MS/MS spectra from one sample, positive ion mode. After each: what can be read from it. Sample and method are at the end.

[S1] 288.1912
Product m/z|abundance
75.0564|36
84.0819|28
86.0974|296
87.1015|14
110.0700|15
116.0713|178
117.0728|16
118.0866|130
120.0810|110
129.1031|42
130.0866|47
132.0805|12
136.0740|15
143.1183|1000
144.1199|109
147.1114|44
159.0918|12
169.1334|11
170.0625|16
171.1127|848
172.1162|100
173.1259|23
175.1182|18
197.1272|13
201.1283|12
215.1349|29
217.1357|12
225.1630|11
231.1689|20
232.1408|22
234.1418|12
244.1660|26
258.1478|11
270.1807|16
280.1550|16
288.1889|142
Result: Likely formula C13H25N3O4 ([M+H]+, ion C13H26N3O4+). (p = 0.98). Observed at 2.2 min.
Annotated peaks: 86.0974 = C5H12N+; 116.0713 = C5H10NO2+ (loss of C8H16N2O2); 118.0866 = C5H12NO2+ (loss of C8H14N2O2); 120.0810 = C8H10N+ (loss of C5H16N2O4); 129.1031 = C6H13N2O+ (loss of C7H13NO3); 130.0866 = C6H12NO2+ (loss of C7H14N2O2); 143.1183 = C7H15N2O+ (loss of C6H11NO3); 171.1127 = C8H15N2O2+ (loss of C5H11NO2); 288.1889 = C13H26N3O4+ precursor
Candidates for C13H25N3O4 [M+H]+, with the chance of each: Gly-Ile-Val, CCC(C)C(NC(=O)CN)C(=O)NC(C(=O)O)C(C)C, p=17%; Gly-Leu-Val, CC(C)CC(NC(=O)CN)C(=O)NC(C(=O)O)C(C)C, p=9%; Gly-Val-Ile, CCC(C)C(NC(=O)C(NC(=O)CN)C(C)C)C(=O)O, p=3%; none of these, p=71%

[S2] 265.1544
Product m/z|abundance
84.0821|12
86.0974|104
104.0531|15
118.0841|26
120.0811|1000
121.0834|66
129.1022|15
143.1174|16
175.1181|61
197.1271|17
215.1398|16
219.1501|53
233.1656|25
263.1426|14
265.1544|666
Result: [M+H]+, C14H20N2O3, CC(C)C(NC(=O)C(N)Cc1ccccc1)C(=O)O, Phenylalanylvaline [level 2]. Observed at 2.2 min.
Annotated peaks: 86.0974 = C5H12N+ (loss of C9H9NO3); 120.0811 = C8H10N+ phenylalanine immonium; 129.1022 = C6H13N2O+ (loss of C8H8O2); 219.1501 = C13H19N2O+ (loss of CH2O2); 265.1544 = C14H21N2O3+ precursor

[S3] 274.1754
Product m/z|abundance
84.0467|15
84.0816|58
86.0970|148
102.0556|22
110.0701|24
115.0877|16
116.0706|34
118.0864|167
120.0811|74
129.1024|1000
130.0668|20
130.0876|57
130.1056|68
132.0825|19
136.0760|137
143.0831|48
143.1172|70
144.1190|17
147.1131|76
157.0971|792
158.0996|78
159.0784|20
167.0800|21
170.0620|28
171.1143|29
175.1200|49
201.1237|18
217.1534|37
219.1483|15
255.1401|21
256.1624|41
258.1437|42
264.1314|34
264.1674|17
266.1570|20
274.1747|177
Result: Likely formula C12H23N3O4 ([M+H]+, ion C12H24N3O4+). (p = 0.97). Observed at 1.9 min.
Annotated peaks: 84.0816 = C5H10N+ (loss of C7H14N2O4); 86.0970 = C5H12N+ (loss of C7H12N2O4); 118.0864 = C5H12NO2+ (loss of C7H12N2O2); 120.0811 = C8H10N+ (loss of C4H14N2O4); 129.1024 = C6H13N2O+ (loss of C6H11NO3); 136.0760 = C8H10NO+ (loss of C4H14N2O3); 143.1172 = C7H15N2O+ (loss of C5H9NO3); 147.1131 = C6H15N2O2+ (loss of C6H9NO2); 157.0971 = C7H13N2O2+ (loss of C5H11NO2); 274.1747 = C12H24N3O4+ precursor

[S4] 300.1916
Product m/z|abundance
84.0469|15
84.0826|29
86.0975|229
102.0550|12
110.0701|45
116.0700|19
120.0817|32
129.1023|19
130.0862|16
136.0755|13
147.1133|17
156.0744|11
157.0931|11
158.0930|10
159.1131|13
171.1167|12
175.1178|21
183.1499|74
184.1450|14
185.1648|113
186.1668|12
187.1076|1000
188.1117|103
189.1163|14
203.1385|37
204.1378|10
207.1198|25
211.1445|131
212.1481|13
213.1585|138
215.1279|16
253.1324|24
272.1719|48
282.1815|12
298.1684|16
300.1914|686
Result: Likely formula C14H25N3O4 ([M+H]+, ion C14H26N3O4+). (p = 0.97). Observed at 1.9 min.
Annotated peaks: 183.1499 = C10H19N2O+ (loss of C4H7NO3); 185.1648 = C10H21N2O+ (loss of C4H5NO3); 187.1076 = C8H15N2O3+ (loss of C6H11NO); 211.1445 = C11H19N2O2+ (loss of C3H7NO2); 300.1914 = C14H26N3O4+ precursor
Candidates for C14H25N3O4 [M+H]+, with the chance of each: Ile-Pro-Ala, CCC(C)C(N)C(=O)N1CCCC1C(=O)NC(C)C(=O)O, p=15%; Leu-Pro-Ala, CC(C)CC(N)C(=O)N1CCCC1C(=O)NC(C)C(=O)O, p=10%; none of these, p=75%

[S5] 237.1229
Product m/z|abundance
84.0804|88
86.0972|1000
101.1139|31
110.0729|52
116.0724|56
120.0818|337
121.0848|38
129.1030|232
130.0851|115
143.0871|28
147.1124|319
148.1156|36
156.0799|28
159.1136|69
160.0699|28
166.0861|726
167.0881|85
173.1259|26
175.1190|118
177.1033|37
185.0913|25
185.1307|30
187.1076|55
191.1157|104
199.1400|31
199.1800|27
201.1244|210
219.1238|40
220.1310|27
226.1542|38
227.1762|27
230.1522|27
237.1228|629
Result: Likely formula C12H16N2O3 ([M+H]+, ion C12H17N2O3+). Likely class: Carboxylic acids and derivatives. (p = 0.91). Observed at 1.9 min.
Annotated peaks: 84.0804 = C5H10N+ (loss of C7H7NO3); 86.0972 = C5H12N+ (loss of C7H5NO3); 120.0818 = C8H10N+ (loss of C4H7NO3); 129.1030 = C6H13N2O+ (loss of C6H4O2); 166.0861 = C9H12NO2+ (loss of C3H5NO); 187.1076 = C8H15N2O3+ (loss of C4H2); 237.1228 = C12H17N2O3+ precursor

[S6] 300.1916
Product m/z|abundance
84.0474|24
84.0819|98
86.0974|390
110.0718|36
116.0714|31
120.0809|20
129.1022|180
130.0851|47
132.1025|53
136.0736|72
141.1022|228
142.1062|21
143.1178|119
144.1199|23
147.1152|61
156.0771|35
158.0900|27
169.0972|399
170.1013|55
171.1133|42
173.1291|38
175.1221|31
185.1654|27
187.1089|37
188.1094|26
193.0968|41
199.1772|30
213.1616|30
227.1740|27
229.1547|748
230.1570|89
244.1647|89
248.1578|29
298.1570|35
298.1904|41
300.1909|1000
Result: Likely formula C14H25N3O4 ([M+H]+, ion C14H26N3O4+). (p = 0.98). Observed at 2.0 min.
Annotated peaks: 86.0974 = C5H12N+; 110.0718 = C5H8N3+ (loss of C9H18O4); 116.0714 = C5H10NO2+ (loss of C9H16N2O2); 129.1022 = C6H13N2O+ (loss of C8H13NO3); 132.1025 = C6H14NO2+ (loss of C8H12N2O2); 141.1022 = C7H13N2O+ (loss of C7H13NO3); 143.1178 = C7H15N2O+ (loss of C7H11NO3); 156.0771 = C6H10N3O2+ (loss of C8H16O2); 169.0972 = C8H13N2O2+ (loss of C6H13NO2); 171.1133 = C8H15N2O2+ (loss of C6H11NO2); 173.1291 = C8H17N2O2+ (loss of C6H9NO2); 187.1089 = C8H15N2O3+ (loss of C6H11NO); 229.1547 = C11H21N2O3+ (loss of C3H5NO); 300.1909 = C14H26N3O4+ precursor
Candidates for C14H25N3O4 [M+H]+, with the chance of each: Ala-Pro-Ile, CCC(C)C(NC(=O)C1CCCN1C(=O)C(C)N)C(=O)O, p=14%; Ala-Pro-Leu, CC(C)CC(NC(=O)C1CCCN1C(=O)C(C)N)C(=O)O, p=7%; none of these, p=79%

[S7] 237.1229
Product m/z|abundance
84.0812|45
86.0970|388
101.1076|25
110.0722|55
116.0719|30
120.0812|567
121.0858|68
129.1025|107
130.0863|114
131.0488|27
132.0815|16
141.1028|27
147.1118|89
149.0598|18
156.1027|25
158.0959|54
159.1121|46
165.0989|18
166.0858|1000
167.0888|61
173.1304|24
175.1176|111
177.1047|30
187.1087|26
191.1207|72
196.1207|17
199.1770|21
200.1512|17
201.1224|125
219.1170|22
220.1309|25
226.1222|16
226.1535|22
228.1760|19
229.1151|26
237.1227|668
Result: Likely formula C12H16N2O3 ([M+H]+, ion C12H17N2O3+). Likely class: Carboxylic acids and derivatives. (p = 0.96). Observed at 1.8 min.
Annotated peaks: 84.0812 = C5H10N+ (loss of C7H7NO3); 86.0970 = C5H12N+ (loss of C7H5NO3); 120.0812 = C8H10N+ (loss of C4H7NO3); 129.1025 = C6H13N2O+ (loss of C6H4O2); 130.0863 = C6H12NO2+ (loss of C6H5NO); 158.0959 = C11H12N+ (loss of CH5NO3); 166.0858 = C9H12NO2+ (loss of C3H5NO); 237.1227 = C12H17N2O3+ precursor
Candidates for C12H16N2O3 [M+H]+, with the chance of each: Ala-phe, CC(N)C(=O)NC(Cc1ccccc1)C(=O)O, p=26%; beta-Ala-Phe, NCCC(=O)NC(Cc1ccccc1)C(=O)O, p=5%; 2-[[2-(methylamino)acetyl]amino]-3-phenylpropanoic acid, CNCC(=O)NC(Cc1ccccc1)C(=O)O (in silico), p=3%; none of these, p=66%

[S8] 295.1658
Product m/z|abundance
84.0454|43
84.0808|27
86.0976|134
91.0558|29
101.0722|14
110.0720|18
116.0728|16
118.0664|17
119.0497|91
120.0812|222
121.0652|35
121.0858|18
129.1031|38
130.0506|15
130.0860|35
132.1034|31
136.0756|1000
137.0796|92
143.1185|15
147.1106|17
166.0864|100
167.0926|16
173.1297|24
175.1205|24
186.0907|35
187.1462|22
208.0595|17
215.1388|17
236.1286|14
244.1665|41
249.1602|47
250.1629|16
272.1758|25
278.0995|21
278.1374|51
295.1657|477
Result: H-Tyr-Leu-OH, C15H22N2O4, [M+H]+, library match (level 2). SMILES CC(C)CC(NC(=O)C(N)Cc1ccc(O)cc1)C(=O)O No standard was run, so an isomer is possible. Observed at 2.1 min.
Annotated peaks: 84.0454 = C4H6NO+; 84.0808 = C5H10N+; 119.0497 = C8H7O+ (loss of C7H16N2O3); 120.0812 = C8H10N+ (loss of C7H13NO4); 121.0652 = C8H9O+ (loss of C7H14N2O3); 129.1031 = C6H13N2O+ (loss of C9H10O3); 130.0860 = C6H12NO2+ (loss of C9H11NO2); 136.0756 = C8H10NO+ (loss of C7H13NO3); 166.0864 = C9H12NO2+ (loss of C6H11NO2); 249.1602 = C14H21N2O2+ (loss of CH2O2); 295.1657 = C15H23N2O4+ precursor

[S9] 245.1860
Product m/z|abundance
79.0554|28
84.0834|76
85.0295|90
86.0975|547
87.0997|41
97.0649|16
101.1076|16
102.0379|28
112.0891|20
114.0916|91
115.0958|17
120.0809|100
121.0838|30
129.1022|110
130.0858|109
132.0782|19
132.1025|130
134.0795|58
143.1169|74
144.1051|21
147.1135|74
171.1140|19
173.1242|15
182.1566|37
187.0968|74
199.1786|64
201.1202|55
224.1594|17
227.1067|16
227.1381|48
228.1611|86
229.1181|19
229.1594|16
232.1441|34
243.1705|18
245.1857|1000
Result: Ion formula C12H25N2O3+; adduct and structure open. May be an in-source fragment. (p = 0.99). Observed at 2.2 min.
Annotated peaks: 86.0975 = C5H12N+ (loss of C7H13NO3); 114.0916 = C6H12NO+ (loss of C6H13NO2); 120.0809 = C8H10N+ (loss of C4H15NO3); 129.1022 = C6H13N2O+ (loss of C6H12O2); 130.0858 = C6H12NO2+ (loss of C6H13NO); 132.1025 = C6H14NO2+ (loss of C6H11NO); 147.1135 = C6H15N2O2+ (loss of C6H10O); 245.1857 = C12H25N2O3+ precursor

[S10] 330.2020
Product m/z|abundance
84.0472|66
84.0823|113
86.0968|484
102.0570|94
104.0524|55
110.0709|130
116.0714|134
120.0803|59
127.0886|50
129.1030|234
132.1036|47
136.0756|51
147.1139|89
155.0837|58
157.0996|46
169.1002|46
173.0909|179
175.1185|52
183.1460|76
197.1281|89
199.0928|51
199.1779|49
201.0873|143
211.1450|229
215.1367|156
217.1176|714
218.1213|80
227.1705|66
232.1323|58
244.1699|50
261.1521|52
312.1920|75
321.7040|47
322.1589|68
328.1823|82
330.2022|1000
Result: Likely formula C15H27N3O5 ([M+H]+, ion C15H28N3O5+). (p = 0.93). Observed at 2.0 min.
Annotated peaks: 86.0968 = C5H12N+; 110.0709 = C5H8N3+; 116.0714 = C5H10NO2+; 120.0803 = C8H10N+; 129.1030 = C6H13N2O+; 136.0756 = C8H10NO+ (loss of C7H18N2O4); 147.1139 = C6H15N2O2+ (loss of C9H13NO3); 197.1281 = C10H17N2O2+ (loss of C5H11NO3); 201.0873 = C8H13N2O4+ (loss of C7H15NO); 211.1450 = C11H19N2O2+ (loss of C4H9NO3); 217.1176 = C9H17N2O4+ (loss of C6H11NO); 312.1920 = C15H26N3O4+ (loss of H2O); 330.2022 = C15H28N3O5+ precursor
Candidates for C15H27N3O5 [M+H]+, with the chance of each: Ile-Pro-Thr, CCC(C)C(N)C(=O)N1CCCC1C(=O)NC(C(=O)O)C(C)O, p=19%; Leu-Pro-Thr, CC(C)CC(N)C(=O)N1CCCC1C(=O)NC(C(=O)O)C(C)O, p=6%; Ile-Thr-Pro, CCC(C)C(N)C(=O)NC(C(=O)N1CCCC1C(=O)O)C(C)O, p=3%; none of these, p=72%

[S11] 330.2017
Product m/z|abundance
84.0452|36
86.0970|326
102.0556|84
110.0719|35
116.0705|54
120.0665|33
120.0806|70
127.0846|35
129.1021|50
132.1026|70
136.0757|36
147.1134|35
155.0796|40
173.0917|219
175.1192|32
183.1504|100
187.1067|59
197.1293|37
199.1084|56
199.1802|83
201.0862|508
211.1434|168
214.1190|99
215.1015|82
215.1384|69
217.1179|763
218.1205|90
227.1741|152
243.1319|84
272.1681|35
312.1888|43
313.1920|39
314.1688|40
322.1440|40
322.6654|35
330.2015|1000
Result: Likely formula C15H27N3O5 ([M+H]+, ion C15H28N3O5+). (p = 0.97). Observed at 2.0 min.
Annotated peaks: 84.0452 = C4H6NO+; 86.0970 = C5H12N+; 102.0556 = C4H8NO2+; 110.0719 = C5H8N3+; 116.0705 = C5H10NO2+; 120.0665 = C4H10NO3+; 120.0806 = C8H10N+; 129.1021 = C6H13N2O+; 132.1026 = C6H14NO2+ (loss of C9H14N2O3); 136.0757 = C8H10NO+ (loss of C7H18N2O4); 147.1134 = C6H15N2O2+ (loss of C9H13NO3); 173.0917 = C7H13N2O3+ (loss of C8H15NO2); 183.1504 = C10H19N2O+ (loss of C5H9NO4); 197.1293 = C10H17N2O2+ (loss of C5H11NO3); 199.1084 = C9H15N2O3+ (loss of C6H13NO2); 199.1802 = C11H23N2O+ (loss of C4H5NO4); 201.0862 = C8H13N2O4+ (loss of C7H15NO); 211.1434 = C11H19N2O2+ (loss of C4H9NO3); 214.1190 = C9H16N3O3+ (loss of C6H12O2); 215.1384 = C10H19N2O3+ (loss of C5H9NO2); 217.1179 = C9H17N2O4+ (loss of C6H11NO); 330.2015 = C15H28N3O5+ precursor
Candidates for C15H27N3O5 [M+H]+, with the chance of each: Ile-Pro-Thr, CCC(C)C(N)C(=O)N1CCCC1C(=O)NC(C(=O)O)C(C)O, p=20%; Leu-Pro-Thr, CC(C)CC(N)C(=O)N1CCCC1C(=O)NC(C(=O)O)C(C)O, p=6%; Ile-Thr-Pro, CCC(C)C(N)C(=O)NC(C(=O)N1CCCC1C(=O)O)C(C)O, p=3%; none of these, p=71%

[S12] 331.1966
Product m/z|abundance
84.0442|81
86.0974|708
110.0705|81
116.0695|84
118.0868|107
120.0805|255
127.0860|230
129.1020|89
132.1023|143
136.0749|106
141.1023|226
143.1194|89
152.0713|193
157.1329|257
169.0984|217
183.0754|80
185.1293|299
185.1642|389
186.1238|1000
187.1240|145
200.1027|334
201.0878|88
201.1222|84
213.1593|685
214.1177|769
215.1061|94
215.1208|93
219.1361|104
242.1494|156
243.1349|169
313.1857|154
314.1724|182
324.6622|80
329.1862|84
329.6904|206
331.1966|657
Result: Likely formula C14H26N4O5 ([M+H]+, ion C14H27N4O5+). (p = 0.95). Observed at 1.9 min.
Annotated peaks: 84.0442 = C4H6NO+; 86.0974 = C5H12N+; 110.0705 = C5H8N3+; 118.0868 = C5H12NO2+; 120.0805 = C8H10N+; 127.0860 = C6H11N2O+; 129.1020 = C6H13N2O+; 132.1023 = C6H14NO2+ (loss of C8H13N3O3); 141.1023 = C7H13N2O+ (loss of C7H14N2O4); 152.0713 = C8H10NO2+ (loss of C6H17N3O3); 157.1329 = C8H17N2O+ (loss of C6H10N2O4); 185.1293 = C9H17N2O2+ (loss of C5H10N2O3); 185.1642 = C10H21N2O+ (loss of C4H6N2O4); 186.1238 = C8H16N3O2+ (loss of C6H11NO3); 187.1240 = C12H15N2+ (loss of C2H12N2O5); 200.1027 = C8H14N3O3+ (loss of C6H13NO2); 201.0878 = C8H13N2O4+ (loss of C6H14N2O); 213.1593 = C11H21N2O2+ (loss of C3H6N2O3); 219.1361 = C12H17N3O+•; 242.1494 = C11H20N3O3+ (loss of C3H7NO2); 243.1349 = C11H19N2O4+ (loss of C3H8N2O); 314.1724 = C14H24N3O5+ (loss of NH3); 331.1966 = C14H27N4O5+ precursor

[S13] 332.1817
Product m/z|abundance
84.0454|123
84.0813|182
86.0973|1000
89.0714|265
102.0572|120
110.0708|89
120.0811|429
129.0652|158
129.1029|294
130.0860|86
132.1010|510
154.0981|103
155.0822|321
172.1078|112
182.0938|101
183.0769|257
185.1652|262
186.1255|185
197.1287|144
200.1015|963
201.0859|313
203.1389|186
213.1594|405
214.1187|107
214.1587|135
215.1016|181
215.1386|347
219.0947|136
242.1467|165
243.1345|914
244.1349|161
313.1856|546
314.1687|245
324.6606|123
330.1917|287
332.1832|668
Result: Likely formula C14H25N3O6 ([M+H]+, ion C14H26N3O6+). (p = 0.90). Observed at 1.9 min.
Annotated peaks: 84.0454 = C4H6NO+; 84.0813 = C5H10N+; 86.0973 = C5H12N+; 89.0714 = C3H9N2O+; 110.0708 = C5H8N3+; 120.0811 = C8H10N+; 129.0652 = C5H9N2O2+; 129.1029 = C6H13N2O+; 130.0860 = C6H12NO2+; 154.0981 = C7H12N3O+ (loss of C7H14O5); 155.0822 = C7H11N2O2+ (loss of C7H15NO4); 172.1078 = C7H14N3O2+ (loss of C7H12O4); 182.0938 = C10H14O3+•; 183.0769 = C8H11N2O3+ (loss of C6H15NO3); 185.1652 = C10H21N2O+ (loss of C4H5NO5); 197.1287 = C10H17N2O2+ (loss of C4H9NO4); 203.1389 = C9H19N2O3+ (loss of C5H7NO3); 213.1594 = C11H21N2O2+ (loss of C3H5NO4); 214.1187 = C9H16N3O3+ (loss of C5H10O3); 215.1386 = C10H19N2O3+ (loss of C4H7NO3); 243.1345 = C11H19N2O4+ (loss of C3H7NO2); 332.1832 = C14H26N3O6+ precursor

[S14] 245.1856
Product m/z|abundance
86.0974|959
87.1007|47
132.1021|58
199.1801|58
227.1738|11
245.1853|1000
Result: Level 2: Leucylleucine | C12H24N2O3 | [M+H]+ | CC(C)CC(N)C(=O)NC(CC(C)C)C(=O)O Ambiguous: H-Leu-Ile-OH (CCC(C)C(NC(=O)C(N)CC(C)C)C(=O)O) fits too. Observed at 2.2 min.
Annotated peaks: 86.0974 = C5H12N+ (loss of C7H13NO3); 132.1021 = C6H14NO2+ (loss of C6H11NO); 199.1801 = C11H23N2O+ (loss of CH2O2); 245.1853 = C12H25N2O3+ precursor

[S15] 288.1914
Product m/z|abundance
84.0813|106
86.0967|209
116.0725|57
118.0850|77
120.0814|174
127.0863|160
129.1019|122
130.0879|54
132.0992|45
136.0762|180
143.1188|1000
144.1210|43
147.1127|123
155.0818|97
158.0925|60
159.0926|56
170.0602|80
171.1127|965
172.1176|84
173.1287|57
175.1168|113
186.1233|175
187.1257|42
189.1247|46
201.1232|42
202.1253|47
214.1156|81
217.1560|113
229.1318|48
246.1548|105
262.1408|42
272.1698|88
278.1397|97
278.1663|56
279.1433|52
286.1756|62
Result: Likely formula C13H25N3O4 ([M+H]+, ion C13H26N3O4+). (p = 0.96). Observed at 1.9 min.
Annotated peaks: 84.0813 = C5H10N+; 86.0967 = C5H12N+; 120.0814 = C8H10N+ (loss of C5H16N2O4); 127.0863 = C6H11N2O+ (loss of C7H15NO3); 129.1019 = C6H13N2O+ (loss of C7H13NO3); 136.0762 = C8H10NO+ (loss of C5H16N2O3); 143.1188 = C7H15N2O+ (loss of C6H11NO3); 147.1127 = C6H15N2O2+ (loss of C7H11NO2); 155.0818 = C7H11N2O2+ (loss of C6H15NO2); 158.0925 = C6H12N3O2+ (loss of C7H14O2); 159.0926 = C10H11N2+ (loss of C3H15NO4); 171.1127 = C8H15N2O2+ (loss of C5H11NO2); 173.1287 = C8H17N2O2+ (loss of C5H9NO2); 186.1233 = C8H16N3O2+ (loss of C5H10O2); 201.1232 = C9H17N2O3+ (loss of C4H9NO)
Candidates for C13H25N3O4 [M+H]+, with the chance of each: Gly-Leu-Val, CC(C)CC(NC(=O)CN)C(=O)NC(C(=O)O)C(C)C, p=6%; Gly-Ile-Val, CCC(C)C(NC(=O)CN)C(=O)NC(C(=O)O)C(C)C, p=4%; none of these, p=90%

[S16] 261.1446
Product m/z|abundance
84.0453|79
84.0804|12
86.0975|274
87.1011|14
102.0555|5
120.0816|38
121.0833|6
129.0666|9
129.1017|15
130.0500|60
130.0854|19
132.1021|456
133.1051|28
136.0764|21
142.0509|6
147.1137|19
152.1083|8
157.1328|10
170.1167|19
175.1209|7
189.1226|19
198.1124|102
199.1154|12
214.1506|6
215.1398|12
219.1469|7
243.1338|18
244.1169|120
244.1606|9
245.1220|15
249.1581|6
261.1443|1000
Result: gamma-Glutamylleucine, C11H20N2O5, [M+H]+, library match (level 2). SMILES CC(C)CC(NC(=O)CCC(N)C(=O)O)C(=O)O Isomers are not excluded. Observed at 1.9 min.
Annotated peaks: 84.0453 = C4H6NO+ (loss of C7H15NO4); 86.0975 = C5H12N+ (loss of C6H9NO5); 102.0555 = C4H8NO2+ (loss of C7H13NO3); 130.0500 = C5H8NO3+ (loss of C6H13NO2); 132.1021 = C6H14NO2+ (loss of C5H7NO3); 142.0509 = C6H8NO3+ (loss of C5H13NO2); 198.1124 = C10H16NO3+ (loss of CH5NO2); 243.1338 = C11H19N2O4+ (loss of H2O); 261.1443 = C11H21N2O5+ precursor

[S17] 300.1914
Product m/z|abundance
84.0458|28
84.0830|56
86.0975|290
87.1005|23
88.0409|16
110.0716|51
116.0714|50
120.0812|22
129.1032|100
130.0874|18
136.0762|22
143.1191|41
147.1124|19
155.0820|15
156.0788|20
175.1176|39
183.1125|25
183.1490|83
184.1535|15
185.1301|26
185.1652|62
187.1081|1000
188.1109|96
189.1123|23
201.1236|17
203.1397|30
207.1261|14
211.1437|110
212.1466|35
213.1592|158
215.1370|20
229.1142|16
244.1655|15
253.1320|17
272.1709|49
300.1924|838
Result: Likely formula C14H25N3O4 ([M+H]+, ion C14H26N3O4+). (p = 0.96). Observed at 1.9 min.
Annotated peaks: 86.0975 = C5H12N+; 110.0716 = C5H8N3+ (loss of C9H18O4); 116.0714 = C5H10NO2+ (loss of C9H16N2O2); 129.1032 = C6H13N2O+ (loss of C8H13NO3); 183.1490 = C10H19N2O+ (loss of C4H7NO3); 185.1652 = C10H21N2O+ (loss of C4H5NO3); 187.1081 = C8H15N2O3+ (loss of C6H11NO); 211.1437 = C11H19N2O2+ (loss of C3H7NO2); 213.1592 = C11H21N2O2+ (loss of C3H5NO2); 300.1924 = C14H26N3O4+ precursor
Candidates for C14H25N3O4 [M+H]+, with the chance of each: Ile-Pro-Ala, CCC(C)C(N)C(=O)N1CCCC1C(=O)NC(C)C(=O)O, p=15%; Leu-Pro-Ala, CC(C)CC(N)C(=O)N1CCCC1C(=O)NC(C)C(=O)O, p=10%; none of these, p=75%

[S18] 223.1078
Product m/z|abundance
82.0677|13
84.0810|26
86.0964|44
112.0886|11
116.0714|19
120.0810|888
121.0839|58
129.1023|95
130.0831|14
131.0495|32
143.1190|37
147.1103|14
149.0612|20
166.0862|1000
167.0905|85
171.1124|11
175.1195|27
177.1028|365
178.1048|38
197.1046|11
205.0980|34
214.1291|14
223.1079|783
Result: Neutral formula C11H14N2O3 ([M+H]+); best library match Glycyl-L-phenylalanine, SMILES NCC(=O)NC(Cc1ccccc1)C(=O)O. Observed at 1.8 min.
Annotated peaks: 120.0810 = C8H10N+ phenylalanine immonium; 131.0495 = C9H7O+ (loss of C2H8N2O2); 166.0862 = C9H12NO2+ from *NC(Cc1ccccc1)C(=O)O; 177.1028 = C10H13N2O+ (loss of CH2O2); 205.0980 = C11H13N2O2+ (loss of H2O); 223.1079 = C11H15N2O3+ precursor

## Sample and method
Source: Mus musculus
MS platform: maXis
Preparation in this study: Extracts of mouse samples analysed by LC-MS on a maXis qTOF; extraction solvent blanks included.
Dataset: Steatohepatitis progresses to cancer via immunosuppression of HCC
